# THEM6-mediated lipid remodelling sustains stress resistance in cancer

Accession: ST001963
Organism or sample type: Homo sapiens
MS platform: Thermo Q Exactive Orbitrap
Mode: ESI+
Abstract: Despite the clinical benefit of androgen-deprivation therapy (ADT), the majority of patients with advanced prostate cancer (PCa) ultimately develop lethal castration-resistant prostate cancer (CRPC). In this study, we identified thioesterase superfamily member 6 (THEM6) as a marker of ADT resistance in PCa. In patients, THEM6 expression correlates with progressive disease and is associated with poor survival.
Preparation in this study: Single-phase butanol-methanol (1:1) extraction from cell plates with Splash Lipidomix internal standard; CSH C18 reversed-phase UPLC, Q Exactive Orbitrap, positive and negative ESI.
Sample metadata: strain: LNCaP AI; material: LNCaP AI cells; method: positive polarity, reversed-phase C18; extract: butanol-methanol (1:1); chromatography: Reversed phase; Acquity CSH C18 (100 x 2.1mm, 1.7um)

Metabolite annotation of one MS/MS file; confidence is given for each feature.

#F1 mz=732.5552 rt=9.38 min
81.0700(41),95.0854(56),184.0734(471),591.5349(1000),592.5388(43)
The ion is C40H79NO8P+. Class: Glycerophospholipids. Estimated probability 1.00.
Fragment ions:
- 81.0700 C6H9+
- 95.0854 C7H11+
- 184.0734 C5H15NO4P+
- 591.5349 C38H71O4+

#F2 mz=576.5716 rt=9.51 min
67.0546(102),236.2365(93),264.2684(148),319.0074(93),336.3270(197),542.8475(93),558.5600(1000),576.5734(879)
The ion is C38H74NO2+. Estimated probability 0.99.
Fragment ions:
- 67.0546 C5H7+
- 236.2365 C16H30N+
- 264.2684 C18H34N+
- 336.3270 C22H42NO+
- 558.5600 C38H72NO+
- 576.5734 C38H74NO2+ precursor

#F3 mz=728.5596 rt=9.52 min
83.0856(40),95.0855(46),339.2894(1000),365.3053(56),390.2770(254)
Ion C41H79NO7P+, likely [M+H]+ of C41H78NO7P; structure open. Class: Glycerophospholipids. Estimated probability 0.95.
Fragment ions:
- 83.0856 C6H11+
- 95.0855 C7H11+
- 339.2894 C21H39O3+
- 365.3053 C23H41O3+
- 390.2770 C20H41NO4P+

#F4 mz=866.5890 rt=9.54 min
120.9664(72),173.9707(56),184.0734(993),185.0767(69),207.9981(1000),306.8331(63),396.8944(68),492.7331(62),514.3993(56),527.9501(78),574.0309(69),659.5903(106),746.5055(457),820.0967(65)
The ion is C46H86NNaO10P+. Class: Glycerophospholipids. Estimated probability 0.93.
Fragment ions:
- 207.9981 C3H8NNaO6P+
- 514.3993 C27H58NNaO4P+

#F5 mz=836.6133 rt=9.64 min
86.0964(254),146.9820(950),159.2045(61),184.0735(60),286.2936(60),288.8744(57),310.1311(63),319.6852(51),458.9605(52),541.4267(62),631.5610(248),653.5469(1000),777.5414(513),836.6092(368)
[M+Na]+ of PC 38:2, C46H88NO8P. This ion alone may not settle the call. Estimated probability 0.92.
Fragment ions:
- 86.0964 C5H12N+
- 146.9820 C2H5NaO4P+
- 631.5610 C39H76NaO4+
- 777.5414 C43H79NaO8P+
- 836.6092 C46H88NNaO8P+ precursor

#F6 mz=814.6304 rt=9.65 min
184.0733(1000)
Ion C46H89NO8P+, likely [M+H]+ of C46H88NO8P; structure open. Class: Glycerophospholipids. Estimated probability 0.94.
Fragment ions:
- 184.0733 C5H15NO4P+

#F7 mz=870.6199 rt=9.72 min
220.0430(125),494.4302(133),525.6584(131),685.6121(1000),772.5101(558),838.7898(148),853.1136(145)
The ion is C46H90NNaO10P+. This ion alone may not settle the call. Estimated probability 0.91.
Fragment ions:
- 220.0430 C5H11NNaO7+
- 772.5101 C39H76NNaO10P+

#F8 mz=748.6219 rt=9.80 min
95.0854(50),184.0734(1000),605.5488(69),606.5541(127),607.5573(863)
Level 3: PC O-34:0 | C42H86NO7P | [M+H]+. Only the total of carbons and double bonds is known.
Fragment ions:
- 95.0854 C7H11+
- 184.0734 C5H15NO4P+
- 605.5488 C39H73O4+

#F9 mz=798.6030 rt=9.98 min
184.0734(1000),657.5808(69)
The ion is C45H85NO8P+. Class: Glycerophospholipids. Estimated probability 1.00.
Fragment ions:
- 184.0734 C5H15NO4P+
- 657.5808 C43H77O4+

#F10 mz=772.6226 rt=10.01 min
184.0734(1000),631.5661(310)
Level 3: PC O-36:2 | C44H86NO7P | [M+H]+.
Fragment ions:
- 184.0734 C5H15NO4P+
- 631.5661 C41H75O4+

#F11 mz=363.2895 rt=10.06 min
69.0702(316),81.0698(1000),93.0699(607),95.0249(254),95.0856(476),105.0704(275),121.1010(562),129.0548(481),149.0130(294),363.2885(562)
The ion is C23H39O3+. May be an in-source fragment. Estimated probability 0.97.
Fragment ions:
- 69.0702 C5H9+
- 81.0698 C6H9+
- 93.0699 C7H9+
- 95.0856 C7H11+
- 105.0704 C8H9+
- 121.1010 C9H13+
- 129.0548 C6H9O3+
- 363.2885 C23H39O3+ precursor

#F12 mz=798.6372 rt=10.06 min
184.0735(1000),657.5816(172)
Lipid: PC O-38:3 (C46H88NO7P, [M+H]+).
Fragment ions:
- 184.0735 C5H15NO4P+
- 657.5816 C43H77O4+

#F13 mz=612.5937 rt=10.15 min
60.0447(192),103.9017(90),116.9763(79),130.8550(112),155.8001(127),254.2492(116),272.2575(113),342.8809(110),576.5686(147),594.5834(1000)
[M+H]+ of Cer 38:0;O3, C38H77NO4. Estimated probability 0.92.
Fragment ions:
- 60.0447 C2H6NO+
- 272.2575 C16H34NO2+
- 594.5834 C38H76NO3+

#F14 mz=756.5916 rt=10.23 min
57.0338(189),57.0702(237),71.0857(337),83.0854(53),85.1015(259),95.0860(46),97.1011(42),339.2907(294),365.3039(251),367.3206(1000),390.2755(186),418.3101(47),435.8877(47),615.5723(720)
[M+H]+ of PE O-38:3, C43H82NO7P. Estimated probability 0.97.
Fragment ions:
- 57.0338 C3H5O+
- 57.0702 C4H9+
- 71.0857 C5H11+
- 83.0854 C6H11+
- 85.1015 C6H13+
- 95.0860 C7H11+
- 97.1011 C7H13+
- 339.2907 C21H39O3+
- 365.3039 C23H41O3+
- 367.3206 C23H43O3+
- 390.2755 C20H41NO4P+
- 418.3101 C22H45NO4P+
- 615.5723 C41H75O3+

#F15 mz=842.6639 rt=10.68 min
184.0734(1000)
Ion C48H93NO8P+, likely [M+H]+ of C48H92NO8P; structure open. Class: Glycerophospholipids. Estimated probability 0.94.
Fragment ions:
- 184.0734 C5H15NO4P+

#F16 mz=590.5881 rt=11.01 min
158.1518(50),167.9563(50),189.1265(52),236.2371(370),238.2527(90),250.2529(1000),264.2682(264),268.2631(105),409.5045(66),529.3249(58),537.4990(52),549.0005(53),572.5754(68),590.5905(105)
The ion is C39H76NO2+. Class: Sphingolipids. Estimated probability 0.99.
Fragment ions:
- 189.1265 C13H17O+
- 236.2371 C16H30N+
- 238.2527 C16H32N+
- 250.2529 C17H32N+
- 264.2682 C18H34N+
- 268.2631 C17H34NO+
- 572.5754 C39H74NO+
- 590.5905 C39H76NO2+ precursor

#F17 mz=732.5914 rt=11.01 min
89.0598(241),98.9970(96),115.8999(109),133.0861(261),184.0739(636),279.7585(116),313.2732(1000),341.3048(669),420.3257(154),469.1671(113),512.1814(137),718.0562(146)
[M+H]+ of PC O-33:1, C41H82NO7P (rule-based lipid annotation).
Fragment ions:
- 184.0739 C5H15NO4P+
- 313.2732 C19H37O3+
- 341.3048 C21H41O3+
- 420.3257 C22H47NO4P+

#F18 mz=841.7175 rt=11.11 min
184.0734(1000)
[M+H]+ of SM 44:2;O2, C49H97N2O6P. Estimated probability 0.90.
Fragment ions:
- 184.0734 C5H15NO4P+

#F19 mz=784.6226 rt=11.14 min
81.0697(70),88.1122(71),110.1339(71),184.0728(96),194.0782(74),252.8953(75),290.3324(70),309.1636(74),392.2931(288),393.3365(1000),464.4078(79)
The ion is C45H87NO7P+. Class: Glycerophospholipids. Estimated probability 1.00.
Fragment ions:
- 81.0697 C6H9+
- 88.1122 C5H14N+
- 184.0728 C5H15NO4P+
- 392.2931 C20H43NO4P+
- 393.3365 C25H45O3+

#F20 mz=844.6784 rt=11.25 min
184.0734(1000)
Ion C48H95NO8P+, likely [M+H]+ of C48H94NO8P; structure open. Class: Glycerophospholipids. Estimated probability 1.00.
Fragment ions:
- 184.0734 C5H15NO4P+

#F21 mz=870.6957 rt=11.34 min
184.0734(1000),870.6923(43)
Ion C50H97NO8P+, likely [M+H]+ of C50H96NO8P; structure open. Class: Glycerophospholipids. Estimated probability 0.92.
Fragment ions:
- 184.0734 C5H15NO4P+
- 870.6923 C50H97NO8P+ precursor

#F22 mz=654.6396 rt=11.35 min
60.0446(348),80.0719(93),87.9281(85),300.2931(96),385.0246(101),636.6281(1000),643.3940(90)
The ion is C41H84NO4+. Estimated probability 0.97.
Fragment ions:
- 60.0446 C2H6NO+
- 636.6281 C41H82NO3+

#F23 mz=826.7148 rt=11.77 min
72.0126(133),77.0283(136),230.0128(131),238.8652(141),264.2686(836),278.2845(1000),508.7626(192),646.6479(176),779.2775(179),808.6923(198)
hexosylceramide; HexCer 43:1;O2; C49H95NO8; [M+H]+.
Fragment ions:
- 264.2686 C18H34N+
- 278.2845 C19H36N+
- 646.6479 C43H84NO2+

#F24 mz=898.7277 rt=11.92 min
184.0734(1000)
Ion C52H101NO8P+, likely [M+H]+ of C52H100NO8P; structure open. Class: Glycerophospholipids. Estimated probability 0.99.
Fragment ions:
- 184.0734 C5H15NO4P+

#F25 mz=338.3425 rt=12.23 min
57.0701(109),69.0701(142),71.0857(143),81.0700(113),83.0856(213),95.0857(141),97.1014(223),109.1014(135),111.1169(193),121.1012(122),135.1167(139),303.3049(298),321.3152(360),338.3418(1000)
The ion is C22H44NO+. Class: Fatty Acyls. May be an in-source fragment. Estimated probability 1.00.
Fragment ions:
- 57.0701 C4H9+
- 69.0701 C5H9+
- 71.0857 C5H11+
- 81.0700 C6H9+
- 83.0856 C6H11+
- 95.0857 C7H11+
- 97.1014 C7H13+
- 109.1014 C8H13+
- 111.1169 C8H15+
- 121.1012 C9H13+
- 135.1167 C10H15+
- 303.3049 C22H39+
- 321.3152 C22H41O+
- 338.3418 C22H44NO+ precursor

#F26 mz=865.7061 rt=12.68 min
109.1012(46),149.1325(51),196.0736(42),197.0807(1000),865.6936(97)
The ion is C59H93O4+. This ion alone may not settle the call. Estimated probability 0.90.
Fragment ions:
- 109.1012 C8H13+
- 149.1325 C11H17+
- 197.0807 C10H13O4+

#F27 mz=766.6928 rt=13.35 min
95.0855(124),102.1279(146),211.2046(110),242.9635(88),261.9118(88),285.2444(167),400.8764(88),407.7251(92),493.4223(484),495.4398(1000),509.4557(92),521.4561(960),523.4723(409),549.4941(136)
The ion is C47H92NO6+. Class: Glycerolipids. Estimated probability 1.00.
Fragment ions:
- 95.0855 C7H11+
- 285.2444 C20H31N+•
- 495.4398 C31H59O4+
- 509.4557 C32H61O4+
- 521.4561 C33H61O4+
- 523.4723 C33H63O4+

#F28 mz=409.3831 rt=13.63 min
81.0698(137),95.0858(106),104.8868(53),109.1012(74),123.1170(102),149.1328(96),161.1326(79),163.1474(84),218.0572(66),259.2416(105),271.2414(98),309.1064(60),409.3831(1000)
The ion is C30H49+. Estimated probability 1.00.
Fragment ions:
- 81.0698 C6H9+
- 95.0858 C7H11+
- 109.1012 C8H13+
- 123.1170 C9H15+
- 149.1328 C11H17+
- 161.1326 C12H17+
- 163.1474 C12H19+
- 259.2416 C19H31+
- 271.2414 C20H31+
- 409.3831 C30H49+ precursor

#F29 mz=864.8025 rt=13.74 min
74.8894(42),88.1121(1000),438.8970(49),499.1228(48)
The ion is C54H106NO6+. Estimated probability 0.94.

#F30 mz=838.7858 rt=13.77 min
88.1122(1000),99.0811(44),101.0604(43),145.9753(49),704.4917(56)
The ion is C52H104NO6+. Estimated probability 0.94.
Fragment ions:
- 99.0811 C6H11O+
- 101.0604 C5H9O2+

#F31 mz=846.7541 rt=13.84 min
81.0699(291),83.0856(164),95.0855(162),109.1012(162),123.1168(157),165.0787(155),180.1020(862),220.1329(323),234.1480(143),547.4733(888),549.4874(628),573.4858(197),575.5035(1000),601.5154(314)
The ion is C53H100NO6+. Class: Glycerolipids. Estimated probability 1.00.
Fragment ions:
- 81.0699 C6H9+
- 83.0856 C6H11+
- 95.0855 C7H11+
- 109.1012 C8H13+
- 123.1168 C9H15+
- 165.0787 C9H11NO2+•
- 180.1020 C10H14NO2+
- 220.1329 C13H18NO2+
- 234.1480 C14H20NO2+
- 547.4733 C35H63O4+
- 549.4874 C35H65O4+
- 573.4858 C37H65O4+
- 575.5035 C37H67O4+

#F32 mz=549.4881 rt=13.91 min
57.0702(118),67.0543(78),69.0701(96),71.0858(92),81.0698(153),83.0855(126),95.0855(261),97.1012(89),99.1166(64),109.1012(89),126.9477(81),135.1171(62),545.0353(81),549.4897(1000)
Ion C35H65O4+, likely [M+H-H2O]+ of C35H66O5; structure open. Class: Glycerolipids. Estimated probability 0.91.
Fragment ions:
- 57.0702 C4H9+
- 67.0543 C5H7+
- 69.0701 C5H9+
- 71.0858 C5H11+
- 81.0698 C6H9+
- 83.0855 C6H11+
- 95.0855 C7H11+
- 97.1012 C7H13+
- 99.1166 C7H15+
- 109.1012 C8H13+
- 135.1171 C10H15+
- 549.4897 C35H65O4+ precursor

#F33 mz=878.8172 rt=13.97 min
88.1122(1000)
The ion is C55H108NO6+. Estimated probability 0.93.
